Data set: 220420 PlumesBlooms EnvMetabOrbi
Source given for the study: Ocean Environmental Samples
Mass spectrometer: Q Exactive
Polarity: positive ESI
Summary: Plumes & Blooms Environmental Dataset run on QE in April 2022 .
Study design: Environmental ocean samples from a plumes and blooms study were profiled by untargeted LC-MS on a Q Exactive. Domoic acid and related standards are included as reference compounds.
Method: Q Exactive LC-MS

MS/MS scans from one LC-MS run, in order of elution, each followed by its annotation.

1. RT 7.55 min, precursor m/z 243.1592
VS, above 70% of base peak	95.0492 [C6H7O+] 193.1225 [C12H17O2+] 211.1330 [C12H19O3+]
S, 30-70%	95.0857 [C7H11+] 101.0235 [C4H5O3+] 107.0856 [C8H11+] 119.0856 [C9H11+] 133.1013 137.0962 [C9H13O+] 147.1169 [C11H15+] 151.0755 165.1276 [C11H17O+] 175.1118 [C12H15O+] 179.0705 225.1484 [C13H21O3+]
M, 10-30%	81.0701 [C6H9+] 85.0286 [C4H5O2+] 93.0700 [C7H9+] 99.0442 [C5H7O2+] 105.0700 [C8H9+] 109.1013 [C8H13+] 111.1170 [C8H15+]
Call: Composition C13H23O4+; not identified further.

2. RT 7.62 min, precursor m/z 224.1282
VS, above 70% of base peak	164.1065 [C10H14NO+] 224.1294 [C12H18NO3+ precursor]
S, 30-70%	121.0649 [C8H9O+] 136.0755 [C8H10NO+] 164.0703 [C9H10NO2+] 178.1221 [C11H16NO+] 189.1145 [C12H15NO+•] 196.1332 [C11H18NO2+] 206.1170 [C12H16NO2+]
M, 10-30%	85.0649 [C5H9O+] 123.0442 [C7H7O2+] 136.0392 [C7H6NO2+] 143.0860 [C11H11+] 146.0602 [C9H8NO+] 147.0804 [C10H11O+] 148.0756 [C9H10NO+] 149.0835 [C9H11NO+•] 161.0964 [C11H13O+] 174.0910 [C11H12NO+] 179.1066 [C11H15O2+] 188.1070 [C12H14NO+] 207.1237
Call: Composition C12H18NO3+; not identified further.

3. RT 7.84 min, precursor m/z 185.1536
VS, above 70% of base peak	81.0701 [C6H9+] 109.1013 [C8H13+] 123.1169 [C9H15+] 167.1432 [C11H19O+]
S, 30-70%	89.0598 93.0700 [C7H9+] 95.0856 [C7H11+] 99.0805 [C6H11O+] 107.0856 [C8H11+] 149.1327 [C11H17+]
M, 10-30%	79.0545 [C6H7+] 83.0857 [C6H11+] 85.0650 [C5H9O+] 97.0649 [C6H9O+] 97.1012 [C7H13+] 111.0805 [C7H11O+] 114.0915 117.9798 121.1014 [C9H13+] 125.0962 [C8H13O+] 127.1120 [C8H15O+] 185.1537 [C11H21O2+ precursor]
Call: Likely formula C11H20O2 ([M+H]+, ion C11H21O2+).

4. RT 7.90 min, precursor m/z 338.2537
VS, above 70% of base peak	89.0598 [C4H9O2+] 139.1118 [C9H15O+] 151.0966 [C6H15O4+] 183.1380 [C11H19O2+] 289.2012 [C15H29O5+]
S, 30-70%	97.1012 [C7H13+] 121.1012 [C9H13+] 133.0860 321.1700
M, 10-30%	81.0701 [C6H9+] 83.0857 [C6H11+] 93.0699 [C7H9+] 95.0856 [C7H11+] 97.0649 [C6H9O+] 111.1168 [C8H15+] 146.0964 159.1170 [C12H15+] 201.1483 275.1641 303.1587 303.2526 321.2309
Call: Likely formula C16H32O6 ([M+NH4]+, ion C16H36NO6+). Likely class: Fatty Acyls.

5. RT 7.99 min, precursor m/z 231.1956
VS, above 70% of base peak	95.0856 [C7H11+]
S, 30-70%	97.1012 [C7H13+] 109.1012 [C8H13+] 151.1482 [C11H19+]
M, 10-30%	81.0701 [C6H9+] 85.0649 [C5H9O+] 169.1588 [C11H21O+]
W, below 10%	83.0858 99.0805 111.1169 [C8H15+] 171.1169 213.1266 213.1841
Call: Likely formula C13H26O3 ([M+H]+, ion C13H27O3+).

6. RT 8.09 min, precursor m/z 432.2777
VS, above 70% of base peak	126.0220 [C2H8NO3S+]
S, 30-70%	95.0856 [C7H11+]
M, 10-30%	81.0701 [C6H9+] 83.0493 [C5H7O+] 93.0701 [C7H9+] 107.0855 [C8H11+] 109.1013 [C8H13+] 121.1013 [C9H13+] 123.1168 [C9H15+] 135.1169 [C10H15+] 163.1121 [C11H15O+] 208.0640 [C7H14NO4S+] 247.2426 [C18H31+] 414.2691
W, below 10%	83.0855 [C6H11+] 95.0492 [C6H7O+] 109.0651 [C7H9O+] 133.1012 137.1328 [C10H17+] 289.2515 397.2032 415.2162
Call: Likely formula C22H41NO5S ([M+H]+, ion C22H42NO5S+).

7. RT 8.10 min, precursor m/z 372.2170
VS, above 70% of base peak	372.2193 [C22H30NO4+ precursor]
M, 10-30%	163.0753 [C10H11O2+] 295.1556 323.1506 336.1957 [C22H26NO2+] 354.2074 [C22H28NO3+]
W, below 10%	107.0855 [C8H11+] 117.0700 [C9H9+] 133.1011 135.0803 [C9H11O+] 195.1014 [C11H15O3+] 217.1226 [C14H17O2+] 245.1175 [C15H17O3+] 263.1280 [C15H19O4+] 277.1449 287.1656 296.1755 305.1391 305.1761 319.1924 [C22H25NO+•] 337.1645 337.2031 [C22H27NO2+•]
Call: Composition C22H30NO4+; not identified further.

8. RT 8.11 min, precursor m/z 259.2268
VS, above 70% of base peak	97.1012 [C7H13+]
S, 30-70%	83.0857 [C6H11+] 89.0598 167.1067
M, 10-30%	107.0703 [C4H11O3+] 111.1168 [C8H15+] 149.0962 195.1016 199.1119 213.1114
W, below 10%	81.0701 [C6H9+] 87.0442 [C4H7O2+] 95.0855 [C7H11+] 107.0855 [C8H11+] 121.1012 [C9H13+] 131.0856 133.1014 139.1118 [C9H15O+] 173.1326 177.0913 209.1533 241.1224
Call: Likely formula C15H30O3 ([M+H]+, ion C15H31O3+).

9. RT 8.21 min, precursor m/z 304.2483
VS, above 70% of base peak	304.2484 [C16H34NO4+ precursor]
S, 30-70%	258.2429 [C15H32NO2+] 286.2378 [C16H32NO3+]
W, below 10%	86.0602 [C4H8NO+] 90.0550 [C3H8NO2+] 114.0550 [C5H8NO2+] 118.0499 [C4H8NO3+] 136.0605 [C4H10NO4+] 184.2060 [C12H26N+] 198.2216 [C13H28N+] 224.2373 [C15H30N+] 238.2167 [C15H28NO+] 240.2323 [C15H30NO+]
Call: Likely formula C16H33NO4 ([M+H]+, ion C16H34NO4+). Likely class: Carboxylic acids and derivatives.

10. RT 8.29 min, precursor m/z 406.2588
VS, above 70% of base peak	154.0863 [C8H12NO2+] 328.2271 [C21H30NO2+] 406.2611 [C23H36NO5+ precursor]
S, 30-70%	96.0444 [C5H6NO+] 98.0601 [C5H8NO+] 100.0393 [C4H6NO2+] 113.0961 [C7H13O+] 126.0550 [C6H8NO2+] 133.1012 159.1168 [C12H15+] 356.2226 [C22H30NO3+] 360.2545 [C22H34NO3+] 371.1867 388.2498 389.1971
M, 10-30%	95.0856 [C7H11+] 97.1013 [C7H13+] 105.0698 [C8H9+] 114.0551 [C5H8NO2+] 121.1012 [C9H13+] 145.1013 [C11H13+] 229.1949 [C17H25+]
Call: Composition C23H36NO5+; not identified further.

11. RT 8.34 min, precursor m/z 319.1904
VS, above 70% of base peak	319.1904 [C19H27O4+ precursor]
S, 30-70%	95.0856 [C7H11+] 145.1011 [C11H13+] 301.1799 [C19H25O3+]
M, 10-30%	81.0700 [C6H9+] 93.0699 [C7H9+] 105.0698 [C8H9+] 107.0856 [C8H11+] 109.0647 [C7H9O+] 119.0855 [C9H11+] 121.1011 [C9H13+] 135.0805 159.1169 [C12H15+] 163.1120 [C11H15O+] 171.1168 [C13H15+] 175.1118 [C12H15O+] 199.1117 [C14H15O+] 241.1228 [C16H17O2+] 259.1693 [C17H23O2+] 273.1848 [C18H25O2+] 283.1690 [C19H23O2+] 301.1432
Call: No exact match. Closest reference: parthenolide, C=C1C(=O)OC2C1CCC(C)=CCCC1(C)OC21 ([M+H]+ 249.1485), shifted by +70.0419 (+C4H6O). Ion C19H27O4+, neutral C19H26O4. Treat the relationship as a lead only.

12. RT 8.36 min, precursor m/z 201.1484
VS, above 70% of base peak	123.1167 [C9H15+]
S, 30-70%	81.0700 [C6H9+] 133.1011 187.1328 [C10H19O3+]
M, 10-30%	83.0856 [C6H11+] 93.0699 [C7H9+] 169.1222 [C10H17O2+]
W, below 10%	91.0542 [C7H7+] 95.0855 97.1012 105.0699 [C8H9+] 107.0855 [C8H11+] 109.1012 [C8H13+] 111.0804 [C7H11O+] 141.1273 [C9H17O+] 151.1117 [C10H15O+]
Call: Likely formula C11H20O3 ([M+H]+, ion C11H21O3+).

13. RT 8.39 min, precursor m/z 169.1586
VS, above 70% of base peak	81.0701 [C6H9+]
S, 30-70%	123.1168 [C9H15+]
M, 10-30%	83.0857 [C6H11+] 93.0700 105.0700 133.1012
W, below 10%	79.0544 [C6H7+] 85.0649 [C5H9O+] 91.0543 95.0856 [C7H11+] 97.1013 [C7H13+] 99.0804 107.0856 [C8H11+] 109.1012 [C8H13+] 111.0805 [C7H11O+] 124.1121 125.1074
Call: Composition C11H21O+; not identified further.

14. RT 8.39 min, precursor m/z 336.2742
VS, above 70% of base peak	169.1588 [C11H21O+]
S, 30-70%	85.0649 [C5H9O+]
M, 10-30%	89.0598 95.0856 [C7H11+] 109.1012 [C8H13+] 133.0859 151.0966 [C6H15O4+] 151.1482 [C11H19+] 301.1804 319.2483 [C17H35O5+]
W, below 10%	81.0701 [C6H9+] 83.0857 213.1847 217.1226 273.1505 273.1843 281.1385 283.1696 301.1439 301.2357 319.1539 319.1906
Call: Likely formula C17H34O5 ([M+NH4]+, ion C17H38NO5+).

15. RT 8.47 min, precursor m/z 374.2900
VS, above 70% of base peak	272.2586 [C16H34NO2+] 374.2902 [C20H40NO5+ precursor]
S, 30-70%	198.2217 [C13H28N+]
M, 10-30%	224.2372 [C15H30N+]
W, below 10%	95.0492 [C6H7O+] 157.1224 [C9H17O2+] 254.2475 [C16H32NO+] 265.1439 325.1648 357.1671
Call: Ion formula probably C20H40NO5+.

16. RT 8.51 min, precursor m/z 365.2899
VS, above 70% of base peak	89.0598 [C4H9O2+] 125.0962 [C8H13O+]
S, 30-70%	83.0857 [C6H11+] 97.1012 [C7H13+] 107.0855 [C8H11+] 133.0858 195.1226 [C8H19O5+]
M, 10-30%	81.0700 [C6H9+] 83.0493 [C5H7O+] 93.0700 [C7H9+] 95.0492 [C6H7O+] 95.0855 [C7H11+] 109.0648 [C7H9O+] 109.1014 [C8H13+] 119.0853 [C9H11+] 123.0805 [C8H11O+] 135.0807 [C9H11O+] 145.1010 [C11H13+] 287.1639 330.1789 347.1853 348.1884
Call: Likely formula C19H40O6 ([M+H]+, ion C19H41O6+).

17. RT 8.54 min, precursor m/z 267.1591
VS, above 70% of base peak	235.1329 [C14H19O3+]
S, 30-70%	175.1118 [C12H15O+]
M, 10-30%	99.0441 [C5H7O2+] 123.0441 189.1274 [C13H17O+] 207.1380 [C13H19O2+]
W, below 10%	105.0699 [C8H9+] 107.0855 [C8H11+] 119.0856 [C9H11+] 133.1012 137.0961 [C9H13O+] 147.0804 [C10H11O+] 147.1169 [C11H15+] 149.0963 [C10H13O+] 161.1325 [C12H17+] 165.0912 [C10H13O2+] 171.1169 193.1224 [C12H17O2+] 207.1017 [C12H15O3+] 217.1223 [C14H17O2+] 253.1436 267.1582 [C15H23O4+ precursor]
Call: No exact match. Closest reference: Methyl jasmonate, CCC=CCC1C(=O)CCC1CC(=O)OC ([M+H]+ 225.1485), shifted by +42.0106 (+C2H2O). So [M+H]+ of C15H22O4. Treat the relationship as a lead only.

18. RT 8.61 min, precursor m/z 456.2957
VS, above 70% of base peak	95.0856 [C7H11+] 109.1013 [C8H13+] 133.1012 169.0863 [C9H13O3+] 213.1115 [C11H17O4+] 403.2495
S, 30-70%	105.0699 [C8H9+] 107.0856 [C8H11+] 109.0648 [C7H9O+] 119.0856 [C9H11+] 123.0806 [C8H11O+] 125.0599 [C7H9O2+] 131.0855 [C10H11+] 135.0805 [C9H11O+] 137.0961 [C9H13O+] 149.0961 [C10H13O+] 151.0755 [C9H11O2+] 161.1327 [C12H17+] 177.0910 [C11H13O2+] 195.1016 [C11H15O3+] 385.2392
M, 10-30%	79.0544 [C6H7+]
Call: Likely formula C24H38O7 ([M+NH4]+, ion C24H42NO7+).

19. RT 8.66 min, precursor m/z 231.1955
VS, above 70% of base peak	169.1588 [C11H21O+]
M, 10-30%	85.1013 [C6H13+] 95.0855 [C7H11+] 113.0961 [C7H13O+]
W, below 10%	81.0700 85.0650 109.1013 157.1013 214.0811
Call: Likely formula C13H26O3 ([M+H]+, ion C13H27O3+).

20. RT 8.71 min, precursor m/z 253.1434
VS, above 70% of base peak	179.1066 [C11H15O2+]
S, 30-70%	109.0648 [C7H9O+] 221.1173 [C13H17O3+]
M, 10-30%	95.0492 [C6H7O+] 119.0855 [C9H11+] 121.1012 [C9H13+] 123.0804 [C8H11O+] 133.1011 147.1169 [C11H15+] 151.0754 [C9H11O2+] 175.1117 [C12H15O+] 177.1274 [C12H17O+] 193.1224 [C12H17O2+]
W, below 10%	105.0698 [C8H9+] 107.0856 [C8H11+] 125.0597 [C7H9O2+] 161.0962 [C11H13O+] 167.0705 217.1585 235.1322 [C14H19O3+] 235.1690 253.1407 [C14H21O4+ precursor]
Call: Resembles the [M+H]+ spectrum of Methyl jasmonate (CCC=CCC1C(=O)CCC1CC(=O)OC, m/z 225.1485); the precursor differs by +CO. Ion C14H21O4+, neutral C14H20O4. The scaffold is a hypothesis.

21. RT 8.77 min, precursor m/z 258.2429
VS, above 70% of base peak	258.2430 [C15H32NO2+ precursor]
S, 30-70%	198.2217 [C13H28N+]
M, 10-30%	90.0551 [C3H8NO2+]
W, below 10%	85.1014 [C6H13+]
Call: Likely formula C15H31NO2 ([M+H]+, ion C15H32NO2+). Likely class: Carboxylic acids and derivatives.
Possible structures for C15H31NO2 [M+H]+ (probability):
- 3-(dodecylamino)propanoic acid, CCCCCCCCCCCCNCCC(=O)O: 23%
- none of these: 77%

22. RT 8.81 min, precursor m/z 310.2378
VS, above 70% of base peak	158.1177 [C8H16NO2+] 310.2372 [C18H32NO3+ precursor]
S, 30-70%	140.1070 [C8H14NO+] 275.1636 293.1731
M, 10-30%	81.0701 [C6H9+] 95.0856 [C7H11+] 247.1694 [C16H23O2+]
W, below 10%	99.0806 [C6H11O+] 121.1014 [C9H13+] 123.0807 [C8H11O+] 141.0912 [C8H13O2+] 145.1014 [C11H13+] 215.1427 [C15H19O+] 229.1598 [C16H21O+] 233.1175 233.1544 [C15H21O2+] 257.1535 261.1125 261.1482 265.1818 293.1376
Call: Composition C18H32NO3+; not identified further.

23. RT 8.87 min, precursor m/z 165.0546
VS, above 70% of base peak	165.0548 [C9H9O3+ precursor]
S, 30-70%	119.0493 [C8H7O+] 137.0599 [C8H9O2+]
M, 10-30%	81.0701 [C6H9+] 91.0543 [C7H7+] 95.0492 [C6H7O+] 109.0649 [C7H9O+] 123.0441 [C7H7O2+]
W, below 10%	79.0543 [C6H7+] 93.0699 [C7H9+] 95.0855 97.0650 105.0700 107.0856 119.0857 121.0649 [C8H9O+] 121.1014 123.0802 137.0960 147.0440 [C9H7O2+] 147.0807 147.1170
Call: Composition C9H9O3+; not identified further.

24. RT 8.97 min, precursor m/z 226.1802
VS, above 70% of base peak	226.1803 [C13H24NO2+ precursor]
S, 30-70%	75.0266 163.1483 [C12H19+] 180.1747 [C12H22N+]
M, 10-30%	81.0702 [C6H9+] 83.0858 [C6H11+] 91.0543 [C7H7+] 93.0699 [C7H9+] 95.0856 [C7H11+] 97.1014 [C7H13+] 107.0856 [C8H11+] 121.1013 [C9H13+] 208.1690 [C13H22NO+]
W, below 10%	97.0649 [C6H9O+] 100.1122 [C6H14N+] 110.0965 [C7H12N+] 114.0916 [C6H12NO+] 173.1324 [C13H17+] 178.1230 [C11H16NO+] 181.1597 [C12H21O+] 198.1852 [C12H24NO+] 208.1408
Call: Composition C13H24NO2+; not identified further.

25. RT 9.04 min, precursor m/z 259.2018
VS, above 70% of base peak	156.1384 [C9H18NO+]
M, 10-30%	100.0756 [C5H10NO+] 259.2031 [C13H27N2O3+ precursor]
W, below 10%	95.0855 [C7H11+] 107.0855 [C8H11+] 133.0646 [C9H9O+] 143.0856 145.1012 [C11H13+] 157.1015 159.1167 [C12H15+] 171.1169 175.1115 185.0959 185.1323 199.1115 199.1479 201.1272 217.1222 227.1069 227.1829 241.1228 241.1588
Call: Likely formula C13H26N2O3 ([M+H]+, ion C13H27N2O3+). Likely class: Carboxylic acids and derivatives.
Possible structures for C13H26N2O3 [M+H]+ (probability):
- 4-(dibutylcarbamoylamino)butanoic acid, CCCCN(CCCC)C(=O)NCCCC(=O)O: 10%
- none of these: 90%
